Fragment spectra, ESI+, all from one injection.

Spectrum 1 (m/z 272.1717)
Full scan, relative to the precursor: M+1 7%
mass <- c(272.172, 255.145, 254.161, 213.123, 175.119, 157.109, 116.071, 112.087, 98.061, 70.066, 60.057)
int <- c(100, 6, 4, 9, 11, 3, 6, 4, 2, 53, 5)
label <- c("C11H22N5O3+ (precursor)", "C11H19N4O3+ (loss of NH3)", "C11H20N5O2+ (loss of H2O)", "C10H17N2O3+ (loss of CH5N3)", "C6H15N4O2+ (loss of C5H7NO)", "C6H13N4O+", "C5H10NO2+", "C5H10N3+", "C5H8NO+", "C4H8N+", NA)
Result: C11H22N5O3+; most likely C11H21N5O3 as [M+H]+. No structure assigned. Likely class: Carboxylic acids and derivatives. Observed at 12.1 min.
Ranked candidates for C11H21N5O3 [M+H]+: NC(N)=NCCCC(N)C(=O)N1CCCC1C(=O)O: 0.40; Prolylarginine, N=C(N)NCCCC(NC(=O)C1CCCN1)C(=O)O: 0.07; not listed: 0.53

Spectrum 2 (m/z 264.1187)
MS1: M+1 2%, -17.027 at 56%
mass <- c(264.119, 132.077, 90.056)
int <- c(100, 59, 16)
label <- c("C9H18N3O6+ (precursor)", "C4H10N3O2+", "C3H8NO2+")
Result: C9H18N3O6+; most likely C9H17N3O6 as [M+H]+. No structure assigned. Likely class: Carboxylic acids and derivatives. Observed at 11.2 min.
Ranked candidates for C9H17N3O6 [M+H]+: Creatine riboside, CN(CC(=O)O)C(N)=NC1OC(CO)C(O)C1O: 0.32; CN(CC(=O)OC1OCC(O)C(O)C1O)C(=N)N (in silico): 0.03; not listed: 0.65

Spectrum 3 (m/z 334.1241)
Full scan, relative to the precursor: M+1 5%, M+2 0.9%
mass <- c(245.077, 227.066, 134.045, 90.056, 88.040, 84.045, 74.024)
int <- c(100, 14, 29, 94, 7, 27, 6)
label <- c("C9H13N2O6+ (loss of C3H7NO2)", "C9H11N2O5+", "C4H8NO4+", "C3H8NO2+", "C3H6NO2+", "C4H6NO+", "C2H4NO2+")
Result: C12H20N3O8+; most likely C12H19N3O8 as [M+H]+. No structure assigned. Observed at 11.5 min.
Ranked candidates for C12H19N3O8 [M+H]+: Glu-Ala-Asp, CC(NC(=O)C(N)CCC(=O)O)C(=O)NC(CC(=O)O)C(=O)O: 0.08; Glu-Asp-Ala, CC(NC(=O)C(CC(=O)O)NC(=O)C(N)CCC(=O)O)C(=O)O: 0.04; not listed: 0.88

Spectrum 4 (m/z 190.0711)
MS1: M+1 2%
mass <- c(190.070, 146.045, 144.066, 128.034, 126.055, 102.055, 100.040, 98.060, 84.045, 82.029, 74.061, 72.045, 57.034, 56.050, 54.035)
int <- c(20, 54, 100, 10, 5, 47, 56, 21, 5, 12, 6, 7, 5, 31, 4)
label <- c("C7H12NO5+ (precursor)", "C5H8NO4+ (loss of C2H4O)", "C6H10NO3+ (loss of CH2O2)", "C5H6NO3+ (loss of C2H6O2)", "C6H8NO2+ (loss of CH2O2 + H2O)", "C4H8NO2+ (loss of C3H4O3)", "C4H6NO2+ (loss of C3H6O3)", "C5H8NO+ (loss of C2H4O4)", "C4H6NO+", "C4H4NO+", "C3H8NO+", "C3H6NO+", "C3H5O+", "C3H6N+", "C3H4N+")
Result: C7H12NO5+; most likely C7H11NO5 as [M+H]+. No structure assigned. Likely class: Carboxylic acids and derivatives. Observed at 12.3 min.

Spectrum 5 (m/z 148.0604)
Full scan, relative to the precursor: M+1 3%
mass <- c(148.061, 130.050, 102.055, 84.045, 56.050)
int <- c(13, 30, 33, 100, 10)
label <- c("C5H10NO4+ (precursor)", "C5H8NO3+ (loss of H2O)", "C4H8NO2+ (loss of CH2O2)", "C4H6NO+ (loss of CH2O2 + H2O)", "C3H6N+ (loss of C2H4O4)")
Result: Neutral formula C5H9NO4 ([M+H]+); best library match glutamic acid, SMILES NC(CCC(=O)O)C(=O)O. Observed at 11.7 min.

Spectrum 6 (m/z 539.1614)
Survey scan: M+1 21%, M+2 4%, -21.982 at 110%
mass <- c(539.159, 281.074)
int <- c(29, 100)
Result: Composition C20H28N4NaO12+; not identified further. Another ion of the same compound would help confirm this. Observed at 11.3 min.

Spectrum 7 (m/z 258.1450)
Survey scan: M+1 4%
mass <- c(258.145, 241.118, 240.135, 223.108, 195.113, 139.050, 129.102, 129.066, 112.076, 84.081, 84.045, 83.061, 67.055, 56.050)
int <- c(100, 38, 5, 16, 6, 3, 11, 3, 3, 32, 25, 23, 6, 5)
label <- c("C11H20N3O4+ (precursor)", "C11H17N2O4+ (loss of NH3)", "C11H18N3O3+ (loss of H2O)", "C11H15N2O3+ (loss of H2O + NH3)", "C10H15N2O2+ (loss of CH5NO2)", "C6H7N2O2+", "C6H13N2O+", "C5H9N2O2+", "C6H10NO+", "C5H10N+", "C4H6NO+", "C4H7N2+", "C5H7+", "C3H6N+")
Result: Composition C11H20N3O4+; not identified further. Likely class: Carboxylic acids and derivatives. Observed at 12.5 min.

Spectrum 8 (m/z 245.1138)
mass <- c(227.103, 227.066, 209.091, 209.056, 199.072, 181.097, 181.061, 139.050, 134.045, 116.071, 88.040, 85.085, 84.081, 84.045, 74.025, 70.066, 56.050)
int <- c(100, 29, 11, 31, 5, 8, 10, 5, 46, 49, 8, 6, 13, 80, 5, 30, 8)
label <- c("C10H15N2O4+ (loss of H2O)", NA, NA, NA, "C8H11N2O4+ (loss of C2H6O)", "C9H13N2O2+ (loss of CH2O2 + H2O)", "C8H9N2O3+ (loss of C2H8O2)", "C6H7N2O2+", "C4H8NO4+", "C5H10NO2+", "C3H6NO2+", NA, "C5H10N+", "C4H6NO+", "C2H4NO2+", "C4H8N+", "C3H6N+")
Result: C10H17N2O5+; most likely C10H16N2O5 as [M+H]+. No structure assigned. Likely class: Carboxylic acids and derivatives. Observed at 11.9 min.
Ranked candidates for C10H16N2O5 [M+H]+: Glu-Pro, NC(CCC(=O)O)C(=O)N1CCCC1C(=O)O: 0.17; not listed: 0.83

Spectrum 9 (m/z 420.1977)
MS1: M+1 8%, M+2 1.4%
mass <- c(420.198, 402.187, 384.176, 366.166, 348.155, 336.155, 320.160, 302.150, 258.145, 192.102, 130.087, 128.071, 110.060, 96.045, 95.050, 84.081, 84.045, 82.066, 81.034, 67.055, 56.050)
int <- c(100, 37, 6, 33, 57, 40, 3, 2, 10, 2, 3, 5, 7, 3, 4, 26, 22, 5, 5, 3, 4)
label <- c("C17H30N3O9+ (precursor)", "C17H28N3O8+ (loss of H2O)", "C17H26N3O7+ (loss of 2 H2O)", "C17H24N3O6+ (loss of 3 H2O)", "C17H22N3O5+ (loss of H8O4)", "C16H22N3O5+ (loss of CH8O4)", "C16H22N3O4+", "C16H20N3O3+", "C11H20N3O4+", "C11H14NO2+", "C6H12NO2+", "C6H10NO2+", "C6H8NO+", "C5H6NO+", "C6H7O+", "C5H10N+", "C4H6NO+", "C5H8N+", "C5H5O+", "C5H7+", "C3H6N+")
Result: Ion formula probably C17H30N3O9+. Observed at 11.6 min.
Ranked candidates for C17H29N3O9 [M+H]+: O=C1CCC(C(=O)NC(CCCCNCC(=O)C(O)C(O)C(O)CO)C(=O)O)N1 (in silico): 0.15; not listed: 0.85

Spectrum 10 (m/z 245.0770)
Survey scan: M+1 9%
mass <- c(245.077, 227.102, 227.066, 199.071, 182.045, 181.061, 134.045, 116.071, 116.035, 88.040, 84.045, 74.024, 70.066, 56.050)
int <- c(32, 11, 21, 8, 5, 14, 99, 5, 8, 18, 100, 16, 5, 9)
label <- c("C9H13N2O6+ (precursor)", NA, "C9H11N2O5+ (loss of H2O)", "C8H11N2O4+ (loss of CH2O2)", "C8H8NO4+ (loss of CH5NO2)", "C8H9N2O3+ (loss of CH2O2 + H2O)", "C4H8NO4+", "C5H10NO2+", "C4H6NO3+", "C3H6NO2+", "C4H6NO+", "C2H4NO2+", "C4H8N+", "C3H6N+")
Result: Composition C9H13N2O6+; not identified further. Observed at 11.4 min.

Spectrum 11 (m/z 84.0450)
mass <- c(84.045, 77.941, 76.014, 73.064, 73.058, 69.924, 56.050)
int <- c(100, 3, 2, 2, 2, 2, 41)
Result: Unassigned. Observed at 11.4 min.

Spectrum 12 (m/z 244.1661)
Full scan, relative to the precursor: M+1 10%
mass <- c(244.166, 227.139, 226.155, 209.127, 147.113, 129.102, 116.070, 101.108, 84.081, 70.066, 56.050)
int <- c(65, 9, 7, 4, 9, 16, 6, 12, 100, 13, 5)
label <- c("C11H22N3O3+ (precursor)", "C11H19N2O3+ (loss of NH3)", "C11H20N3O2+ (loss of H2O)", NA, "C6H15N2O2+ (loss of C5H7NO)", "C6H13N2O+", "C5H10NO2+", "C5H13N2+", "C5H10N+", "C4H8N+", "C3H6N+")
Result: Level 3: C11H21N3O3 | [M+H]+ | Lysylproline or isomer | NCCCCC(N)C(=O)N1CCCC1C(=O)O. (Carboxylic acids and derivatives). Observed at 12.0 min.

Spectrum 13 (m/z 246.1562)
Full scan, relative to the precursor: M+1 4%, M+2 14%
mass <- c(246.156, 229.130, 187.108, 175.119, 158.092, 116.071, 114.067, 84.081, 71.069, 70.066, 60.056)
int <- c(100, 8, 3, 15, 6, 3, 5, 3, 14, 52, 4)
label <- c("C9H20N5O3+ (precursor)", "C9H17N4O3+ (loss of NH3)", "C8H15N2O3+ (loss of CH5N3)", "C6H15N4O2+ (loss of C3H5NO)", "C6H12N3O2+ (loss of C3H8N2O)", "C5H10NO2+", "C4H8N3O+", "C5H10N+", NA, "C4H8N+", NA)
Result: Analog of 2-(2-amino-5-carbamimidamidopentanamido)-3-methylpentanoic acid (CCC(C)C(NC(=O)C(N)CCCN=C(N)N)C(=O)O); mass difference -42.0470, -C3H6. Ion C9H20N5O3+, neutral C9H19N5O3. The link is tentative. Observed at 12.4 min.

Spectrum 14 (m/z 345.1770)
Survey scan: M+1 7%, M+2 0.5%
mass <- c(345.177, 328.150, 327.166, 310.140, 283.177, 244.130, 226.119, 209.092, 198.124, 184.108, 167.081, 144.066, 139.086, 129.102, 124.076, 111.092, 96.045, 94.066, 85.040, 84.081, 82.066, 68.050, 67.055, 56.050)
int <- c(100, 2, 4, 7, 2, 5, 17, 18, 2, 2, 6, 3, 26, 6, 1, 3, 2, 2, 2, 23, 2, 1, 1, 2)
label <- c("C14H25N4O6+ (precursor)", "C14H22N3O6+ (loss of NH3)", "C14H23N4O5+ (loss of H2O)", "C14H20N3O5+ (loss of H2O + NH3)", "C13H23N4O3+ (loss of CH2O3)", "C10H18N3O4+", "C10H16N3O3+", "C10H13N2O3+", "C9H16N3O2+", "C8H14N3O2+", "C8H11N2O2+", "C6H10NO3+", "C7H11N2O+", "C6H13N2O+", "C7H10NO+", "C6H11N2+", "C5H6NO+", "C6H8N+", "C3H5N2O+", "C5H10N+", "C5H8N+", "C4H6N+", "C5H7+", "C3H6N+")
Result: Composition C14H25N4O6+; not identified further. Observed at 12.5 min.

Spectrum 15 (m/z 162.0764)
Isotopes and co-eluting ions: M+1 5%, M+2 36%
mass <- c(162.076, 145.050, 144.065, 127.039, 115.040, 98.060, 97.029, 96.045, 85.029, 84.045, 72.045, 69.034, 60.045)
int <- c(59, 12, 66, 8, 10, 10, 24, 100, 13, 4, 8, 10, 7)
label <- c("C6H12NO4+ (precursor)", "C6H9O4+ (loss of NH3)", "C6H10NO3+ (loss of H2O)", "C6H7O3+ (loss of H2O + NH3)", "C5H7O3+ (loss of CH5NO)", "C5H8NO+ (loss of CH2O2 + H2O)", "C5H5O2+ (loss of CH7NO2)", "C5H6NO+ (loss of CH6O3)", "C4H5O2+ (loss of C2H7NO2)", "C4H6NO+ (loss of C2H6O3)", "C3H6NO+ (loss of C3H6O3)", "C4H5O+ (loss of C2H7NO3)", "C2H6NO+")
Result: Composition C6H12NO4+; not identified further. Observed at 12.2 min.

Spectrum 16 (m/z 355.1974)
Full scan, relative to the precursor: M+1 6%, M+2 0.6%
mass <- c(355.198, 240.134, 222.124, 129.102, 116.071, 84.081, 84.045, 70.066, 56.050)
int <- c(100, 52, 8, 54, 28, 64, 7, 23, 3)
label <- c("C16H27N4O5+ (precursor)", "C11H18N3O3+", "C11H16N3O2+", "C6H13N2O+", "C5H10NO2+", "C5H10N+", "C4H6NO+", "C4H8N+", "C3H6N+")
Result: C16H27N4O5+; most likely C16H26N4O5 as [M+H]+. No structure assigned. Observed at 11.0 min.
Ranked candidates for C16H26N4O5 [M+H]+: NCCCCC(NC(=O)C1CCC(=O)N1)C(=O)N1CCCC1C(=O)O (in silico): 0.21; not listed: 0.79

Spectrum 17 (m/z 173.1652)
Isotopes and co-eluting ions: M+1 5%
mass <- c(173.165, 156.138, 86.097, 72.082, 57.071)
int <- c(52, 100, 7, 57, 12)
label <- c("C9H21N2O+ (precursor)", "C9H18NO+ (loss of NH3)", "C5H12N+ (loss of C4H9NO)", "C4H10N+", "C4H9+")
Result: C9H21N2O+; most likely C9H20N2O as [M+H]+. No structure assigned. Likely class: Carboximidic acids and derivatives. Observed at 12.4 min.

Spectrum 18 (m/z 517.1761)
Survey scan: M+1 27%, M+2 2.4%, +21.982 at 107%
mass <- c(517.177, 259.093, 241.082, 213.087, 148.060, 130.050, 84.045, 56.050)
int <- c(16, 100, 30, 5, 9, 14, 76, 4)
label <- c("C20H29N4O12+ (precursor)", "C10H15N2O6+", "C10H13N2O5+", "C9H13N2O4+", "C5H10NO4+", "C5H8NO3+", "C4H6NO+", "C3H6N+")
Result: Composition C20H29N4O12+; not identified further. Likely class: Carboxylic acids and derivatives. Observed at 11.2 min.

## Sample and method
Source: Homo sapiens
MS platform: Thermo Q Exactive HF hybrid Orbitrap
Preparation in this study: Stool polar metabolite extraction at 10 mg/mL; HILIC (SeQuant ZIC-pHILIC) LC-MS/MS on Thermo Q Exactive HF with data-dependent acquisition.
Time: infancy
Material: feces
Clinical group: peanut allergic
Run details: chromatography: HILIC; SeQuant ZIC-pHILIC (150 x 2.1 mm,5um); allergic infant: Allergic infant
Project: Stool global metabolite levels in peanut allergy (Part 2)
